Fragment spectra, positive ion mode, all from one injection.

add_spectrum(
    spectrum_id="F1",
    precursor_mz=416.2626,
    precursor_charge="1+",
    peaks=[(76.0396, 43), (81.0701, 36, "C6H9+"), (85.0650, 37, "C5H9O+"), (95.0856, 30, "C7H11+"), (99.0442, 91, "C5H7O2+"), (101.0598, 31, "C5H9O2+"), (109.1014, 35, "C8H13+"), (125.0963, 41, "C8H13O+"), (133.1012, 40, "C10H13+"), (175.1119, 48, "C12H15O+"), (189.1123, 28, "C9H17O4+"), (193.1225, 66, "C12H17O2+"), (211.1332, 100, "C12H19O3+"), (227.1282, 29, "C12H19O4+")]
)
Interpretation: Ion formula C21H38NO7+; adduct and structure open. Estimated probability 0.98. Retention 3.3 min.

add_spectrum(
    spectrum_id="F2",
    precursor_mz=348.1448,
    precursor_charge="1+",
    peaks=[(105.0337, 9, "C7H5O+"), (121.0286, 8, "C7H5O2+"), (149.0600, 100, "C9H9O2+"), (150.0633, 10), (165.0549, 93, "C9H9O3+"), (166.0583, 9)]
)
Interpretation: Likely formula C18H18O6 ([M+NH4]+, ion C18H22NO6+). Estimated probability 0.96. Retention 3.4 min.
Structure candidates for C18H18O6 [M+NH4]+, most likely first: 0.06 O=C(OCCOCCOC(=O)c1ccc(O)cc1)c1ccccc1 (in silico); 0.04 O=C(OCCOCCOC(=O)c1ccccc1O)c1ccccc1 (in silico); 0.90 not listed

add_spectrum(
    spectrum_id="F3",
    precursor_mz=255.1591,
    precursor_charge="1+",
    peaks=[(57.0704, 11, "C4H9+"), (71.0859, 5, "C5H11+"), (87.0443, 5, "C4H7O2+"), (95.0856, 9, "C7H11+"), (109.1013, 18, "C8H13+"), (125.0962, 5, "C8H13O+"), (137.0963, 7, "C9H13O+"), (139.0755, 12, "C8H11O2+"), (149.1328, 10, "C11H17+"), (151.1484, 11, "C11H19+"), (167.1432, 7, "C11H19O+"), (195.1381, 100, "C12H19O2+"), (196.1414, 14), (255.1590, 11, "C14H23O4+ (precursor)")]
)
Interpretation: Ion formula C14H23O4+; adduct and structure open. Estimated probability 0.99. Retention 3.3 min.

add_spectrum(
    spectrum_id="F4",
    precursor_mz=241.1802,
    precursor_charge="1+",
    peaks=[(71.0859, 56, "C5H11+"), (81.0701, 11, "C6H9+"), (83.0493, 7, "C5H7O+"), (83.0858, 8, "C6H11+"), (95.0856, 11, "C7H11+"), (99.0805, 49, "C6H11O+"), (107.0856, 65, "C8H11+"), (121.1013, 8, "C9H13+"), (125.0962, 100, "C8H13O+"), (126.0995, 10), (143.1068, 19, "C8H15O2+"), (163.1482, 8, "C12H19+"), (181.1588, 14, "C12H21O+"), (223.1695, 9, "C14H23O2+")]
)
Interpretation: Likely formula C14H24O3 ([M+H]+, ion C14H25O3+). Estimated probability 0.81. Retention 3.3 min.

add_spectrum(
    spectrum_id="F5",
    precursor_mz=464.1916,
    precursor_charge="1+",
    peaks=[(89.0598, 21, "C4H9O2+"), (105.0336, 12, "C7H5O+"), (149.0236, 48, "C8H5O3+"), (149.0599, 100, "C9H9O2+"), (150.0632, 9), (193.0860, 21, "C11H13O3+")]
)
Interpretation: Likely formula C23H26O9 ([M+NH4]+, ion C23H30NO9+). Estimated probability 0.99. Retention 3.3 min.
Structure candidates for C23H26O9 [M+NH4]+, most likely first: 0.23 O=C(OCCOCCOC(=O)c1ccccc1C(=O)OCCOCCO)c1ccccc1 (in silico); 0.77 not listed

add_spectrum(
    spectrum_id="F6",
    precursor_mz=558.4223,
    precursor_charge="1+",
    peaks=[(57.0340, 7, "C3H5O+"), (59.0497, 100, "C3H7O+"), (117.0911, 38, "C6H13O2+"), (175.1331, 13, "C9H19O3+"), (233.1749, 4, "C12H25O4+")]
)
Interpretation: [M+NH4]+ of C27H56O10: PPG (9), CC(O)COC(C)COC(C)COC(C)COC(C)COC(C)COC(C)COC(C)COC(C)CO. Estimated probability 0.90. Retention 3.3 min.
Structure candidates for C27H56O10 [M+NH4]+, most likely first: 0.90 PPG (9), CC(O)COC(C)COC(C)COC(C)COC(C)COC(C)COC(C)COC(C)COC(C)CO; 0.10 not listed

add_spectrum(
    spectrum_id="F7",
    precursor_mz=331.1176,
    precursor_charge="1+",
    peaks=[(81.0701, 4, "C6H9+"), (95.0856, 6, "C7H11+"), (97.1013, 8, "C7H13+"), (105.0336, 12, "C7H5O+"), (107.0856, 4, "C8H11+"), (121.0285, 39, "C7H5O2+"), (125.0962, 12, "C8H13O+"), (149.0599, 100, "C9H9O2+"), (150.0632, 7), (165.0548, 99, "C9H9O3+"), (166.0582, 10), (189.1122, 13)]
)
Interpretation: Likely formula C18H18O6 ([M+H]+, ion C18H19O6+). Class: Benzene and substituted derivatives. Estimated probability 0.98. Retention 3.3 min.
Structure candidates for C18H18O6 [M+H]+, most likely first: 0.15 O=C(OCCOCCOC(=O)c1ccc(O)cc1)c1ccccc1 (in silico); 0.03 O=C(OCCOCCOC(=O)c1ccccc1O)c1ccccc1 (in silico); 0.82 not listed

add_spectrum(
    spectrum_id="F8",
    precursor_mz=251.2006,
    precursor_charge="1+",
    peaks=[(67.0546, 49, "C5H7+"), (69.0703, 34, "C5H9+"), (81.0701, 100, "C6H9+"), (93.0700, 54, "C7H9+"), (95.0856, 96, "C7H11+"), (107.0857, 50, "C8H11+"), (109.1014, 60, "C8H13+"), (121.1011, 39, "C9H13+"), (133.1013, 37, "C10H13+"), (187.0698, 60), (196.0757, 36), (206.1535, 39), (233.1899, 33, "C16H25O+"), (251.2009, 98, "C16H27O2+ (precursor)")]
)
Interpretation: Ion formula C16H27O2+; adduct and structure open. Estimated probability 1.00. Retention 3.3 min.

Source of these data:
Organism: Homo sapiens
Mass spectrometer: Q Exactive
Study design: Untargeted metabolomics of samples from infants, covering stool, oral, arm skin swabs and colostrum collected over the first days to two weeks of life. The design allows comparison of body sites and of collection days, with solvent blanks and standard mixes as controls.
Sample: extract: ethanol-water (9:1); method: C18 reverse phase, positive ESI, Q Exactive; material: feces; time: day 2
